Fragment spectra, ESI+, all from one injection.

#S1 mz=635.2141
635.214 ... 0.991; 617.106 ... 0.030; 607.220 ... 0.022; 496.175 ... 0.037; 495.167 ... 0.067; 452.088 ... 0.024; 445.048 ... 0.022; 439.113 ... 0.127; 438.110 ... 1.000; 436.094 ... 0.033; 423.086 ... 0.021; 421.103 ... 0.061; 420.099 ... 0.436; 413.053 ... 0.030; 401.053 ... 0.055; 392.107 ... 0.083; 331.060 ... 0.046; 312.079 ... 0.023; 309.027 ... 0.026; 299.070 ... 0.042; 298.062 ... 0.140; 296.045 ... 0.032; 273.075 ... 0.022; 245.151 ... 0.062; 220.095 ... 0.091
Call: No annotation. Retention time: 323 s.

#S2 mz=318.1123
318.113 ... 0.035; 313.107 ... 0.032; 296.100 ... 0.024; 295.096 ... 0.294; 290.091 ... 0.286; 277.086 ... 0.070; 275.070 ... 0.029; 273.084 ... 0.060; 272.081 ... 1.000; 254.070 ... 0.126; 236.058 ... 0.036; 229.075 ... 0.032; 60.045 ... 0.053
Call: Not annotated. Retention time: 330 s.

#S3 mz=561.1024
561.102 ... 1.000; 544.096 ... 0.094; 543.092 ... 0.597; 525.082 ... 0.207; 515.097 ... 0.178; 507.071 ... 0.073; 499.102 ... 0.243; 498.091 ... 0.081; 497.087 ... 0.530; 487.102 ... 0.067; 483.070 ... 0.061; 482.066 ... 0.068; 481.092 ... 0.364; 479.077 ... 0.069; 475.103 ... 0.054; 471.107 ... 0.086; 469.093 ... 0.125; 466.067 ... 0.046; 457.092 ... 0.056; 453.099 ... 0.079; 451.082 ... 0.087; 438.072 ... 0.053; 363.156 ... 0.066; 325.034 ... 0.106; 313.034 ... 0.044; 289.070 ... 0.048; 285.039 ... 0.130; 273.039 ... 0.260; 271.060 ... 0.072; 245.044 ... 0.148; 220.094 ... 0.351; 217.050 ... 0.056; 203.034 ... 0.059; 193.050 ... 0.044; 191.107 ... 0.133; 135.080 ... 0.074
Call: Composition C29H21O12+; not identified further. Retention time: 338 s.
Assigned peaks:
  135.080: C9H11O+
  193.050: C10H9O4+
  203.034: C11H7O4+
  217.050: C12H9O4+
  245.044: C13H9O5+
  271.060: C15H11O5+
  273.039: C14H9O6+
  285.039: C15H9O6+
  289.070: C15H13O6+
  313.034: C16H9O7+
  325.034: C17H9O7+
  451.082: C27H15O7+
  457.092: C26H17O8+
  469.093: C27H17O8+ loss of C2H4O4
  471.107: C27H19O8+ loss of C2H2O4
  475.103: C26H19O9+ loss of C3H2O3
  479.077: C28H15O8+ loss of CH6O4
  481.092: C28H17O8+ loss of CH4O4
  483.070: C27H15O9+ loss of C2H6O3
  487.102: C27H19O9+ loss of C2H2O3
  497.087: C28H17O9+ loss of CH2O2 + H2O
  499.102: C28H19O9+ loss of CH2O3
  507.071: C29H15O9+ loss of 3 H2O
  515.097: C28H19O10+ loss of CH2O2
  525.082: C29H17O10+ loss of 2 H2O
  543.092: C29H19O11+ loss of H2O
  561.102: C29H21O12+ (precursor)

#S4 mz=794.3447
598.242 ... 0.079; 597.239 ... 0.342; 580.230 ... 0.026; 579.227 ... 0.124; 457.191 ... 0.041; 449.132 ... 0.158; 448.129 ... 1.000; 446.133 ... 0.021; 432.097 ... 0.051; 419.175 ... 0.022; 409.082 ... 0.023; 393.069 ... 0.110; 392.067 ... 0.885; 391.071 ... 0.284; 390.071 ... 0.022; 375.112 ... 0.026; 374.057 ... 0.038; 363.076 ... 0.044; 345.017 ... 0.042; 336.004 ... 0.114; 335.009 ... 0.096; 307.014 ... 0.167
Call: Unknown. Retention time: 337 s.

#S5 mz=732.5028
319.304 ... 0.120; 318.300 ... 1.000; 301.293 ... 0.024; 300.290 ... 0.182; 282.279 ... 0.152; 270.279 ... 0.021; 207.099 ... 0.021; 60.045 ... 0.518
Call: Not annotated. Retention time: 354 s.

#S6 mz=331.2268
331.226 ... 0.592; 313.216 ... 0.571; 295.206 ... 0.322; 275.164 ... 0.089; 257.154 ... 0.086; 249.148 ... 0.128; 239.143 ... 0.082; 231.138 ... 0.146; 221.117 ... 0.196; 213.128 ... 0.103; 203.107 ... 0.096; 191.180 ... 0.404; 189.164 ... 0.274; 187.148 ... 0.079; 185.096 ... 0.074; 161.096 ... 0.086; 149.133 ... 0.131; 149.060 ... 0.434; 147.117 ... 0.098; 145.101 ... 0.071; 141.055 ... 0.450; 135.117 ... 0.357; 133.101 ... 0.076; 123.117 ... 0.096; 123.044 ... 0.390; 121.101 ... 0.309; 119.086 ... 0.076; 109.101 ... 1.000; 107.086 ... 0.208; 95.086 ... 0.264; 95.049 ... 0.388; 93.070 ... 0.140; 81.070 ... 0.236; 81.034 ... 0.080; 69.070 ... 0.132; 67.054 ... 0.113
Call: C21H31O3+; most likely C21H30O3 as [M+H]+. No structure assigned. Retention time: 357 s.
Assigned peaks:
  67.054: C5H7+
  69.070: C5H9+
  81.034: C5H5O+
  81.070: C6H9+
  93.070: C7H9+
  95.049: C6H7O+
  95.086: C7H11+
  107.086: C8H11+
  109.101: C8H13+
  119.086: C9H11+
  121.101: C9H13+
  123.044: C7H7O2+
  123.117: C9H15+
  133.101: C10H13+
  135.117: C10H15+
  141.055: C7H9O3+
  145.101: C11H13+
  147.117: C11H15+
  149.060: C9H9O2+
  149.133: C11H17+
  161.096: C11H13O+
  185.096: C13H13O+
  187.148: C14H19+
  189.164: C14H21+
  191.180: C14H23+
  203.107: C13H15O2+
  213.128: C15H17O+
  221.117: C13H17O3+
  231.138: C15H19O2+
  249.148: C15H21O3+ loss of C6H10
  257.154: C17H21O2+ loss of C4H10O
  275.164: C17H23O3+ loss of C4H8
  295.206: C21H27O+ loss of 2 H2O
  313.216: C21H29O2+ loss of H2O
  331.226: C21H31O3+ (precursor)

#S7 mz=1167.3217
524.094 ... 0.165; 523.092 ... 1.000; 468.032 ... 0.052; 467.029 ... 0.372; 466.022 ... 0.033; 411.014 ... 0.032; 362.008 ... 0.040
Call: Unassigned. Retention time: 325 s.

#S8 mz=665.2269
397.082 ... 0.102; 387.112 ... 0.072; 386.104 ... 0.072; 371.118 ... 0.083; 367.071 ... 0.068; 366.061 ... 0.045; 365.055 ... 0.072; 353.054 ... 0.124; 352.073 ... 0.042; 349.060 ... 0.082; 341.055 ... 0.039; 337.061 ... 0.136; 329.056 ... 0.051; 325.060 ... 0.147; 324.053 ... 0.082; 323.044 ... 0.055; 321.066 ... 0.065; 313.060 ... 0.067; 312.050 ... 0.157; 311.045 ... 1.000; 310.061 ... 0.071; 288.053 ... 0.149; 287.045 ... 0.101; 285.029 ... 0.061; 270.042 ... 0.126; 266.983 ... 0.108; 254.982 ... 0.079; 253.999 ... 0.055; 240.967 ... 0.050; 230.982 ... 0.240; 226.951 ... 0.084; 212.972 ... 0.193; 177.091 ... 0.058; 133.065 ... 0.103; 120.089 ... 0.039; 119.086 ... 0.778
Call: Not annotated. Retention time: 345 s.

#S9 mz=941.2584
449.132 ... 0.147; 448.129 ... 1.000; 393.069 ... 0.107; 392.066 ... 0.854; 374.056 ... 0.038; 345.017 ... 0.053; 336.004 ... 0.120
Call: Not annotated. Retention time: 322 s.

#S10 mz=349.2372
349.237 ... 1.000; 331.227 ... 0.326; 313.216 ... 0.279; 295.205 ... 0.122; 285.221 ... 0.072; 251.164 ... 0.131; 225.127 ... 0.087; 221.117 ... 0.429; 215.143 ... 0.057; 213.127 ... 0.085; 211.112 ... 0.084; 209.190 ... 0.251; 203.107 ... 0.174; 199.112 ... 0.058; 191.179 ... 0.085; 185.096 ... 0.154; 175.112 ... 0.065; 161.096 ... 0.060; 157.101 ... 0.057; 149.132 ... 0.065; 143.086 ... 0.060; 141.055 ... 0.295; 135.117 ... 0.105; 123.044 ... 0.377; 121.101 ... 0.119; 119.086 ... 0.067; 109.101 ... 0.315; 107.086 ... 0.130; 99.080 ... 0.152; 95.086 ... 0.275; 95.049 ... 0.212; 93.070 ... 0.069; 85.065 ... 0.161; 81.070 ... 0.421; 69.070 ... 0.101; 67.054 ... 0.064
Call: Composition C21H33O4+; not identified further. Retention time: 331 s.
Assigned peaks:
  67.054: C5H7+
  69.070: C5H9+
  81.070: C6H9+
  85.065: C5H9O+
  93.070: C7H9+
  95.049: C6H7O+
  95.086: C7H11+
  99.080: C6H11O+
  107.086: C8H11+
  109.101: C8H13+
  119.086: C9H11+
  121.101: C9H13+
  123.044: C7H7O2+
  135.117: C10H15+
  141.055: C7H9O3+
  143.086: C11H11+
  149.132: C11H17+
  157.101: C12H13+
  161.096: C11H13O+
  175.112: C12H15O+
  185.096: C13H13O+
  191.179: C14H23+
  203.107: C13H15O2+
  209.190: C14H25O+
  215.143: C15H19O+
  221.117: C13H17O3+
  251.164: C15H23O3+ loss of C6H10O
  285.221: C20H29O+ loss of CH2O2 + H2O
  295.205: C21H27O+ loss of 3 H2O
  313.216: C21H29O2+ loss of 2 H2O
  331.227: C21H31O3+ loss of H2O
  349.237: C21H33O4+ (precursor)

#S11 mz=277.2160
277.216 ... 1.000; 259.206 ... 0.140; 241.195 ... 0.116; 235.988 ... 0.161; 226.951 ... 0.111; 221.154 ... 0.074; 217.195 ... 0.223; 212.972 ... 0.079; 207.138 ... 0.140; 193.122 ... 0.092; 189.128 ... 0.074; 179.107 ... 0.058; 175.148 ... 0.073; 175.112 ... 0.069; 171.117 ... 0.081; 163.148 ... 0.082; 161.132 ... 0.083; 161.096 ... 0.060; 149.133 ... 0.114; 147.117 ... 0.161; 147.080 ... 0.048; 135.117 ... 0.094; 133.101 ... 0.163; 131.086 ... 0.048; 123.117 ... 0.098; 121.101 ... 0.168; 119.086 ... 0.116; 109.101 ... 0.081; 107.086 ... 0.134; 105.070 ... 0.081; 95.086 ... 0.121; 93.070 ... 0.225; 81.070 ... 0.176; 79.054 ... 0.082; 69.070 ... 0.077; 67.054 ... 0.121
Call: Composition C18H29O2+; not identified further. Retention time: 323 s.
Assigned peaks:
  67.054: C5H7+
  69.070: C5H9+
  79.054: C6H7+
  81.070: C6H9+
  93.070: C7H9+
  95.086: C7H11+
  105.070: C8H9+
  107.086: C8H11+
  109.101: C8H13+
  119.086: C9H11+
  121.101: C9H13+
  123.117: C9H15+
  131.086: C10H11+
  133.101: C10H13+
  135.117: C10H15+
  147.080: C10H11O+
  147.117: C11H15+
  149.133: C11H17+
  161.096: C11H13O+
  161.132: C12H17+
  163.148: C12H19+
  175.112: C12H15O+
  175.148: C13H19+
  179.107: C11H15O2+ loss of C7H14
  189.128: C13H17O+ loss of C5H12O
  193.122: C12H17O2+ loss of C6H12
  207.138: C13H19O2+ loss of C5H10
  217.195: C16H25+ loss of C2H4O2
  221.154: C14H21O2+ loss of C4H8
  241.195: C18H25+ loss of 2 H2O
  259.206: C18H27O+ loss of H2O
  277.216: C18H29O2+ (precursor)

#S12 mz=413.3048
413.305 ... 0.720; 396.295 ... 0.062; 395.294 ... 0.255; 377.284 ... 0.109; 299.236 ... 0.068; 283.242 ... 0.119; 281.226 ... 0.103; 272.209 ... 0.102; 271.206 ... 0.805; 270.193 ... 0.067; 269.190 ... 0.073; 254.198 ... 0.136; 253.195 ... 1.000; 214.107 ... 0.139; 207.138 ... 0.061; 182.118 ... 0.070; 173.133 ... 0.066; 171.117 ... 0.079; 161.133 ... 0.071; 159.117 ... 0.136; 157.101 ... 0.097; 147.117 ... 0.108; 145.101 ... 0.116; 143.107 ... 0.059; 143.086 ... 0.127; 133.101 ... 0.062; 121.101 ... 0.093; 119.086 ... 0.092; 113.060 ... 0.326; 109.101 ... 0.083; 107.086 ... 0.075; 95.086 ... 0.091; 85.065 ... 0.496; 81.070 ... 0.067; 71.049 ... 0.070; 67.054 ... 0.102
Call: Composition C27H41O3+; not identified further. Retention time: 342 s.
Assigned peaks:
  67.054: C5H7+
  71.049: C4H7O+
  81.070: C6H9+
  85.065: C5H9O+
  95.086: C7H11+
  107.086: C8H11+
  109.101: C8H13+
  113.060: C6H9O2+
  119.086: C9H11+
  121.101: C9H13+
  133.101: C10H13+
  143.086: C11H11+
  143.107: C8H15O2+
  145.101: C11H13+
  147.117: C11H15+
  157.101: C12H13+
  159.117: C12H15+
  161.133: C12H17+
  171.117: C13H15+
  173.133: C13H17+
  207.138: C13H19O2+
  253.195: C19H25+
  269.190: C19H25O+
  271.206: C19H27O+
  281.226: C21H29+
  283.242: C21H31+
  299.236: C21H31O+
  377.284: C27H37O+ loss of 2 H2O
  395.294: C27H39O2+ loss of H2O
  413.305: C27H41O3+ (precursor)

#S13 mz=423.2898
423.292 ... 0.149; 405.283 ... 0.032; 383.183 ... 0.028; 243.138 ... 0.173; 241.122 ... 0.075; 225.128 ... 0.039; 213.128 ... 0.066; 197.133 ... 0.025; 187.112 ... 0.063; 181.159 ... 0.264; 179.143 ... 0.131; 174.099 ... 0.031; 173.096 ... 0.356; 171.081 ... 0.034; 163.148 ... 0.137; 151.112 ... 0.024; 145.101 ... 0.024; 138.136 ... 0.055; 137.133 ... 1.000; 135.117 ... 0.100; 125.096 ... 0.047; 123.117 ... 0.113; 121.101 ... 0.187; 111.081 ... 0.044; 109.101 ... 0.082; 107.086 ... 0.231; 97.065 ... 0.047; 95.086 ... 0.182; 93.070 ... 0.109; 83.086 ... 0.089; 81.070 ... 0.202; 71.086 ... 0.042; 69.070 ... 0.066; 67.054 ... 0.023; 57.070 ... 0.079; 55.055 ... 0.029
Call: Tentative composition C28H39O3+. Retention time: 323 s.
Assigned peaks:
  57.070: C4H9+
  69.070: C5H9+
  71.086: C5H11+
  81.070: C6H9+
  83.086: C6H11+
  93.070: C7H9+
  95.086: C7H11+
  97.065: C6H9O+
  107.086: C8H11+
  109.101: C8H13+
  111.081: C7H11O+
  121.101: C9H13+
  123.117: C9H15+
  125.096: C8H13O+
  135.117: C10H15+
  137.133: C10H17+
  163.148: C12H19+
  173.096: C12H13O+
  179.143: C12H19O+
  181.159: C12H21O+
  187.112: C13H15O+
  213.128: C15H17O+
  241.122: C16H17O2+
  243.138: C16H19O2+
  423.292: C28H39O3+ (precursor)

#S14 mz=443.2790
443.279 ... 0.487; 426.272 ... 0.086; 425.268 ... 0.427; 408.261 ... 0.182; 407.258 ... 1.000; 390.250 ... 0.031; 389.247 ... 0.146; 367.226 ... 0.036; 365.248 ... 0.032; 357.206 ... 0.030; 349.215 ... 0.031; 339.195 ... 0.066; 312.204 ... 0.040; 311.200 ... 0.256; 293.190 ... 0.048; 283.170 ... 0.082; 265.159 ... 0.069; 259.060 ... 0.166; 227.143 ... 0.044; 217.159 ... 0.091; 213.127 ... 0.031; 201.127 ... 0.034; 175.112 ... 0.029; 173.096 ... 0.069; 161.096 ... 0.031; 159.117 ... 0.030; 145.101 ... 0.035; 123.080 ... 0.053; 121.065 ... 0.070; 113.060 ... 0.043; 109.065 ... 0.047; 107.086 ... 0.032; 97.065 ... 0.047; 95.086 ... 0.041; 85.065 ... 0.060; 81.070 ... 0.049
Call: Composition C27H39O5+; not identified further. Retention time: 332 s.
Assigned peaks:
  81.070: C6H9+
  85.065: C5H9O+
  95.086: C7H11+
  97.065: C6H9O+
  109.065: C7H9O+
  113.060: C6H9O2+
  121.065: C8H9O+
  123.080: C8H11O+
  173.096: C12H13O+
  217.159: C15H21O+
  227.143: C16H19O+
  259.060: C14H11O5+
  265.159: C19H21O+
  283.170: C19H23O2+
  293.190: C21H25O+
  311.200: C21H27O2+
  339.195: C22H27O3+
  389.247: C27H33O2+ loss of 3 H2O
  407.258: C27H35O3+ loss of 2 H2O
  425.268: C27H37O4+ loss of H2O
  443.279: C27H39O5+ (precursor)

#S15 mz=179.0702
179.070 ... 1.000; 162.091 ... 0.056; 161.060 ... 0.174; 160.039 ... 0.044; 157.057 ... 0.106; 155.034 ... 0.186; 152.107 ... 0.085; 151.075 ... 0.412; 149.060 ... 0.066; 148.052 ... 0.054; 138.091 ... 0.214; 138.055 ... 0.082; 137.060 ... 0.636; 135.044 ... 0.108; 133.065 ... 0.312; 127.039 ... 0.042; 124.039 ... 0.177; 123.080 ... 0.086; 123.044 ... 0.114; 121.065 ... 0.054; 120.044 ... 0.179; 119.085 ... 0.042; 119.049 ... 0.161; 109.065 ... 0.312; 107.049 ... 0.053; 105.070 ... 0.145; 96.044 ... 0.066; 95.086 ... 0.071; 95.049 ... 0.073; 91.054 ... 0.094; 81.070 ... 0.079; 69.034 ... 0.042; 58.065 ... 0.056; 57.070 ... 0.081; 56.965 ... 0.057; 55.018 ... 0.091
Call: Composition C10H11O3+; not identified further. Retention time: 328 s.
Assigned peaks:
  55.018: C3H3O+
  69.034: C4H5O+
  81.070: C6H9+ loss of C4H2O3
  91.054: C7H7+ loss of C3H4O3
  95.049: C6H7O+ loss of C4H4O2
  95.086: C7H11+ loss of C3O3
  105.070: C8H9+ loss of C2H2O3
  107.049: C7H7O+ loss of C3H4O2
  109.065: C7H9O+ loss of C3H2O2
  119.049: C8H7O+ loss of C2H4O2
  121.065: C8H9O+ loss of C2H2O2
  123.044: C7H7O2+ loss of C3H4O
  123.080: C8H11O+ loss of C2O2
  127.039: C6H7O3+ loss of C4H4
  133.065: C9H9O+ loss of CH2O2
  135.044: C8H7O2+ loss of C2H4O
  137.060: C8H9O2+ loss of C2H2O
  149.060: C9H9O2+ loss of CH2O
  151.075: C9H11O2+ loss of CO
  161.060: C10H9O2+ loss of H2O
  179.070: C10H11O3+ (precursor)

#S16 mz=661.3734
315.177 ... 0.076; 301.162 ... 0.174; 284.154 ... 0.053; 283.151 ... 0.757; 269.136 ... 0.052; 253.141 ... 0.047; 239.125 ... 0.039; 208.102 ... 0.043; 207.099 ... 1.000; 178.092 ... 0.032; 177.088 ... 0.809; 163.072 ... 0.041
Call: Unknown. Retention time: 331 s.

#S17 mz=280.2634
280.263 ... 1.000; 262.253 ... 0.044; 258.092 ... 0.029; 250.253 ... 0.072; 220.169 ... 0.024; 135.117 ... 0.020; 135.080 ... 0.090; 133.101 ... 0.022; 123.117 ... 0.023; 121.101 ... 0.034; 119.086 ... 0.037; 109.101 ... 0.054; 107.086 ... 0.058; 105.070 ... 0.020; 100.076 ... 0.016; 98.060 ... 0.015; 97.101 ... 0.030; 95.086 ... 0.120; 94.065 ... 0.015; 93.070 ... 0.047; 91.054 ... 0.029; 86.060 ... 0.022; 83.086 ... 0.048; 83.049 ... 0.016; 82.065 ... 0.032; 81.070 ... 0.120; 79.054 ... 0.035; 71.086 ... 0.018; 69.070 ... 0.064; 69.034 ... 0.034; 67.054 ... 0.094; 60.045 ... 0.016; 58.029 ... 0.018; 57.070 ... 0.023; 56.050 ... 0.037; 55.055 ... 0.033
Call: Composition C18H34NO+; not identified further. Retention time: 349 s.
Assigned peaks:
  55.055: C4H7+
  56.050: C3H6N+
  57.070: C4H9+
  58.029: C2H4NO+
  60.045: C2H6NO+
  67.054: C5H7+
  69.034: C4H5O+
  69.070: C5H9+
  71.086: C5H11+
  79.054: C6H7+
  81.070: C6H9+
  82.065: C5H8N+
  83.049: C5H7O+
  83.086: C6H11+
  86.060: C4H8NO+
  91.054: C7H7+
  93.070: C7H9+
  94.065: C6H8N+
  95.086: C7H11+
  97.101: C7H13+
  98.060: C5H8NO+
  100.076: C5H10NO+
  105.070: C8H9+
  107.086: C8H11+
  109.101: C8H13+
  119.086: C9H11+
  121.101: C9H13+
  123.117: C9H15+
  133.101: C10H13+
  135.080: C9H11O+
  135.117: C10H15+
  250.253: C17H32N+ loss of CH2O
  262.253: C18H32N+ loss of H2O
  280.263: C18H34NO+ (precursor)

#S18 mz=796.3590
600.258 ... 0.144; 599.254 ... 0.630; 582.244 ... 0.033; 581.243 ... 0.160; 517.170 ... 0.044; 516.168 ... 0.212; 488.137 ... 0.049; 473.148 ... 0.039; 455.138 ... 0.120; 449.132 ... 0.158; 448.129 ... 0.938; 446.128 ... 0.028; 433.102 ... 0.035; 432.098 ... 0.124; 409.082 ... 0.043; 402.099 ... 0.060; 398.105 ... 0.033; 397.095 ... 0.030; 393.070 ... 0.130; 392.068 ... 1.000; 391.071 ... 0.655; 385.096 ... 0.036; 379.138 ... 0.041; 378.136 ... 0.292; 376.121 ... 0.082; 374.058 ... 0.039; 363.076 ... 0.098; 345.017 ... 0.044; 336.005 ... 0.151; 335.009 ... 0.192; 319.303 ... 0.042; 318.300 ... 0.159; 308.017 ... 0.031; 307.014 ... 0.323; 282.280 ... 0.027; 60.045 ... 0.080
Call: Not annotated. Retention time: 355 s.

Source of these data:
Source: Alternaria
MS platform: Q Exactive
Preparation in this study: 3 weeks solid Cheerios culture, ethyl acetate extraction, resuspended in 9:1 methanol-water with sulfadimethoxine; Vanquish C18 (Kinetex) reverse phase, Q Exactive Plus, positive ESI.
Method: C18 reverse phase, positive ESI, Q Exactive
Time: 3 weeks
Material: fungal culture extract
Extract: ethyl acetate
Project: Chemical and Genetic Fungal Diversity
